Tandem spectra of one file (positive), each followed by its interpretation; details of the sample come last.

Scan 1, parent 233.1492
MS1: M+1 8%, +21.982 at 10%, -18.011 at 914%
# Dominant (>50%)
74.060 [C3H8NO+]; 86.096 [C5H12N+]
# Intermediate (10-50%)
56.049 [C3H6N+]; 72.081 [C4H10N+]; 132.102 [C6H14NO2+]
Interpretation: [M+H]+ of C10H20N2O4: Thr-Ile, CCC(C)C(NC(=O)C(N)C(C)O)C(=O)O, or an isomer much like it. tR 20.0 min. Collision energy 50.

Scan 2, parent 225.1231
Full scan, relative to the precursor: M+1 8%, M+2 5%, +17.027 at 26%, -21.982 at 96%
# Dominant (>50%)
84.044 [C4H6NO+]; 98.060 [C5H8NO+]; 86.096 [C5H12N+]
# Intermediate (10-50%)
111.055 [C5H7N2O+]; 225.124 [C11H17N2O3+ precursor]; 70.065 [C4H8N+]; 197.130; 56.050 [C3H6N+]; 84.080 [C5H10N+]; 166.120; 191.791; 103.008
Interpretation: Ion formula C11H17N2O3+; adduct and structure open. tR 20.0 min. Collision energy 50.

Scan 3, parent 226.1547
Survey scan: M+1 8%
# Dominant (>50%)
209.128 [C11H17N2O2+ (NH3 lost)]; 70.065 [C4H8N+]; 125.071 [C6H9N2O+]
# Intermediate (10-50%)
84.081 [C5H10N+]; 226.155 [C11H20N3O2+ precursor]; 84.045 [C4H6NO+]
Interpretation: Ion formula C11H20N3O2+; adduct and structure open. tR 20.0 min. Collision energy 50.

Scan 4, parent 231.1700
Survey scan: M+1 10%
# Dominant (>50%)
72.081 [C4H10N+]; 86.096 [C5H12N+]
# Intermediate (10-50%)
55.054 [C4H7+]
# Minor (<10%)
69.070; 70.065 [C4H8N+]; 132.102 [C6H14NO2+ (C5H9NO lost)]
Interpretation: [M+H]+ of ValylIsoleucine (C11H22N2O3); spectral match. CCC(C)C(NC(=O)C(N)C(C)C)C(=O)O Isomers are not excluded. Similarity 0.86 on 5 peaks. tR 20.0 min. Collision energy 50.

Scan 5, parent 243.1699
# Dominant (>50%)
98.060 [C5H8NO+]; 98.096 [C6H12N+]
# Intermediate (10-50%)
70.065 [C4H8N+]; 84.081 [C5H10N+]; 84.045 [C4H6NO+]; 86.096 [C5H12N+]; 126.055 [C6H8NO2+]; 197.129 [C10H17N2O2+ (C2H6O lost)]
# Minor (<10%)
208.910; 56.050 [C3H6N+]
Interpretation: Ion formula C12H23N2O3+; adduct and structure open. tR 20.0 min. Collision energy 50.

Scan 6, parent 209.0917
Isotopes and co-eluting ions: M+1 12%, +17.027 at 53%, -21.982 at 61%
# Dominant (>50%)
70.065 [C4H8N+]; 84.044 [C4H6NO+]
# Intermediate (10-50%)
181.097 [C9H13N2O2+ (CO lost)]; 98.874; 53.972
Interpretation: Ion formula C10H13N2O3+; adduct and structure open. Likely class: Carboxylic acids and derivatives. tR 20.0 min. Collision energy 50.
Candidates, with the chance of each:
1,7-diazatricyclo[7.3.0.03,7]dodecane-2,6,8-trione, O=C1C2CCC(=O)N2C(=O)C2CCCN12 as [M+H]+, p=21%
Cyclo(Pro-Glu), O=C(O)CCC1NC(=O)C2CCCN2C1=O as [M+H-H2O]+, p=10%
PyroGlu-Pro, O=C1CCC(C(=O)N2CCCC2C(=O)O)N1 as [M+H-H2O]+, p=6%
none of these, p=63%

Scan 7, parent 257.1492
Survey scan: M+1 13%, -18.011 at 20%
# Dominant (>50%)
98.060 [C5H8NO+]; 98.096 [C6H12N+]
# Intermediate (10-50%)
70.065 [C4H8N+]; 126.055 [C6H8NO2+]
# Minor (<10%)
211.143; 112.112 [C7H14N+]
Interpretation: Ion formula C12H21N2O4+; adduct and structure open. Likely class: Carboxylic acids and derivatives. tR 20.0 min. Collision energy 50.
Candidates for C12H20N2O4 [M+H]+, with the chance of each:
CCC(C)C(NC(=O)C1CCCN1C=O)C(=O)O (in silico), p=6%
CC(C)CC(NC(=O)C1CCCN1C=O)C(=O)O (in silico), p=4%
none of these, p=90%

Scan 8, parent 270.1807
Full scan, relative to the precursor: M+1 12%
# Dominant (>50%)
225.160 [C12H21N2O2+ (CH3NO lost)]; 84.080 [C5H10N+]; 86.096 [C5H12N+]; 112.076 [C6H10NO+]; 141.102 [C7H13N2O+]
# Intermediate (10-50%)
211.144 [C11H19N2O2+ (C2H5NO lost)]; 242.186 [C12H24N3O2+ (CO lost)]; 113.107 [C6H13N2+]; 85.039 [C3H5N2O+]; 197.163
Interpretation: Ion formula C13H24N3O3+; adduct and structure open. tR 20.0 min. Collision energy 50.

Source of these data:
Sample origin: Escherichia coli
Acquired on: Thermo Orbitrap Exploris 240
Dose: 4x MIC
Material: culture supernatant
Time: 0 h
Strain: clinical isolate
Study: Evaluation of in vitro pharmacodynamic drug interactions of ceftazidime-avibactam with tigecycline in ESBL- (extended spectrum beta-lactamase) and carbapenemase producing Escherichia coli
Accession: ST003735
